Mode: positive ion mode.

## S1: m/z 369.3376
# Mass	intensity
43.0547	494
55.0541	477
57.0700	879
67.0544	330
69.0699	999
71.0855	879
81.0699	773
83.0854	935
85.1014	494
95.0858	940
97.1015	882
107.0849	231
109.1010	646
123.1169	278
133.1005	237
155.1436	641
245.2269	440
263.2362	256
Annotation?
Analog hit: Methyl 12-hydroxyoctadecanoate | CCCCCCC(O)CCCCCCCCCCC(=O)OC | [M+H]+ | delta +54.0470 | +C4H6. Formula C23H44O3, [M+H]+. The scaffold is a hypothesis.
Fragment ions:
- 43.0547: C3H7+
- 55.0541: C4H7+
- 57.0700: C4H9+
- 67.0544: C5H7+
- 69.0699: C5H9+
- 71.0855: C5H11+
- 81.0699: C6H9+
- 83.0854: C6H11+
- 85.1014: C6H13+
- 95.0858: C7H11+
- 97.1015: C7H13+
- 107.0849: C8H11+
- 109.1010: C8H13+
- 123.1169: C9H15+
- 133.1005: C10H13+

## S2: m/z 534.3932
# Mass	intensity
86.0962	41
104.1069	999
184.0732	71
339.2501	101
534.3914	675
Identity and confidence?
Ion formula C28H57NO6P+; adduct and structure open. Class: Glycerophospholipids.
Fragment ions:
- 86.0962: C5H12N+
- 104.1069: C5H14NO+
- 184.0732: C5H15NO4P+
- 534.3914: precursor

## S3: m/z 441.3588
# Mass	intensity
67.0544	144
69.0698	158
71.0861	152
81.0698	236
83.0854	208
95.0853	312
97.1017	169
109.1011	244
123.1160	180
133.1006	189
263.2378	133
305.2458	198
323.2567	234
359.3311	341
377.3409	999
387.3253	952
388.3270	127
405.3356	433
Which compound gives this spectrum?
Ion C26H49O5+, likely [M+H]+ of C26H48O5; structure open.
Fragment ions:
- 67.0544: C5H7+
- 69.0698: C5H9+
- 71.0861: C5H11+
- 81.0698: C6H9+
- 83.0854: C6H11+
- 95.0853: C7H11+
- 97.1017: C7H13+
- 109.1011: C8H13+
- 123.1160: C9H15+
- 133.1006: C10H13+
- 323.2567: C20H35O3+
- 359.3311: C25H43O+ (loss of CH6O4)
- 377.3409: C25H45O2+ (loss of CH2O2 + H2O)
- 387.3253: C26H43O2+ (loss of 3 H2O)
- 405.3356: C26H45O3+ (loss of 2 H2O)

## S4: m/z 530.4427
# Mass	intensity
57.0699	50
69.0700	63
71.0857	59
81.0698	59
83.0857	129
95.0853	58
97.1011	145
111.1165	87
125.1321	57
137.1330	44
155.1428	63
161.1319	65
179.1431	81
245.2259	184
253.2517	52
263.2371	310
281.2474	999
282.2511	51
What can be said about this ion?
Best ion formula, uncertain: C30H60NO6+.
Chance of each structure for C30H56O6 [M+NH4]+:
- 14% 9,10-di(hexanoyloxy)octadecanoic acid, CCCCCCCCC(OC(=O)CCCCC)C(CCCCCCCC(=O)O)OC(=O)CCCCC
- 86% not listed
Fragment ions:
- 57.0699: C4H9+
- 69.0700: C5H9+
- 71.0857: C5H11+
- 81.0698: C6H9+
- 83.0857: C6H11+
- 95.0853: C7H11+
- 97.1011: C7H13+
- 111.1165: C8H15+
- 125.1321: C9H17+
- 137.1330: C10H17+
- 155.1428: C10H19O+
- 161.1319: C12H17+
- 179.1431: C12H19O+
- 245.2259: C18H29+
- 253.2517: C17H33O+
- 263.2371: C18H31O+
- 281.2474: C18H33O2+

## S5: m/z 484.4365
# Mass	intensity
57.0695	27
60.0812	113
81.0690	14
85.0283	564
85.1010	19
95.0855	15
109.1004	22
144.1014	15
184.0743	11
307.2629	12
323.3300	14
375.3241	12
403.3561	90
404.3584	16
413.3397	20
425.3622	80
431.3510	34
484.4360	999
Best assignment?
[M+H]+ of CAR 22:0, C29H57NO4 (rule-based lipid annotation). Branching and the place of the chain on the backbone are not determined.
Fragment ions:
- 57.0695: C4H9+
- 60.0812: C3H10N+
- 85.0283: C4H5O2+
- 403.3561: C27H47O2+ (loss of C2H11NO2)
- 425.3622: C26H49O4+ (loss of C3H9N)
- 484.4360: precursor

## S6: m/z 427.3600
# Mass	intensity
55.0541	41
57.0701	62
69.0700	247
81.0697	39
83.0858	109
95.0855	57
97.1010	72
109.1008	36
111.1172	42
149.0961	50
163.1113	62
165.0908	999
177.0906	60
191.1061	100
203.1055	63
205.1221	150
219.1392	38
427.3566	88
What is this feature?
Ion C29H47O2+, likely [M+H]+ of C29H46O2; structure open. Class: Prenol lipids.
Chance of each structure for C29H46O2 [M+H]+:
- 49% CC(C)=CCCC(C)=CCCC(C)CCCC1(C)CCc2c(C)c(O)c(C)c(C)c2O1
- 51% not listed
Fragment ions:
- 55.0541: C4H7+
- 57.0701: C4H9+
- 69.0700: C5H9+
- 83.0858: C6H11+
- 95.0855: C7H11+
- 97.1010: C7H13+
- 111.1172: C8H15+
- 149.0961: C10H13O+
- 163.1113: C11H15O+
- 165.0908: C10H13O2+
- 177.0906: C11H13O2+
- 191.1061: C12H15O2+
- 203.1055: C13H15O2+
- 205.1221: C13H17O2+
- 427.3566: precursor

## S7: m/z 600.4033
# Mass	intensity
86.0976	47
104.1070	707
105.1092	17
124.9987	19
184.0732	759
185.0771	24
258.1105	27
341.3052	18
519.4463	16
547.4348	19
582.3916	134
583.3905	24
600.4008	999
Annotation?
Fragments are those of a lysophosphatidylcholine. Mass fits LPC 24:4, C32H58NO7P, as [M+H]+.
Fragment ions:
- 104.1070: C5H14NO+
- 184.0732: C5H15NO4P+
- 582.3916: C32H57NO6P+ (loss of H2O)
- 600.4008: precursor

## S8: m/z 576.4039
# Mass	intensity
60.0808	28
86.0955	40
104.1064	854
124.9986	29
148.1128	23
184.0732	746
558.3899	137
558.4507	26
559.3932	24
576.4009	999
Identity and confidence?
Lipid: LPC 22:2 (C30H58NO7P, [M+H]+).
Fragment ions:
- 86.0955: C5H12N+
- 104.1064: C5H14NO+
- 184.0732: C5H15NO4P+
- 558.3899: C30H57NO6P+ (loss of H2O)
- 576.4009: precursor

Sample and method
Organism or sample type: Homo sapiens
Mass spectrometer: 6545 Q-TOF LC/MS
Study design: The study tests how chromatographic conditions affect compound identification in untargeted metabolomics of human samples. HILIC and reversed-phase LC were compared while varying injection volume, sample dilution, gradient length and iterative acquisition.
Dose: 40 uL injection
Project: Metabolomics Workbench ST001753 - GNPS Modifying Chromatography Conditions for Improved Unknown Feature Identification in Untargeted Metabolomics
Tags: GNPS
Accession: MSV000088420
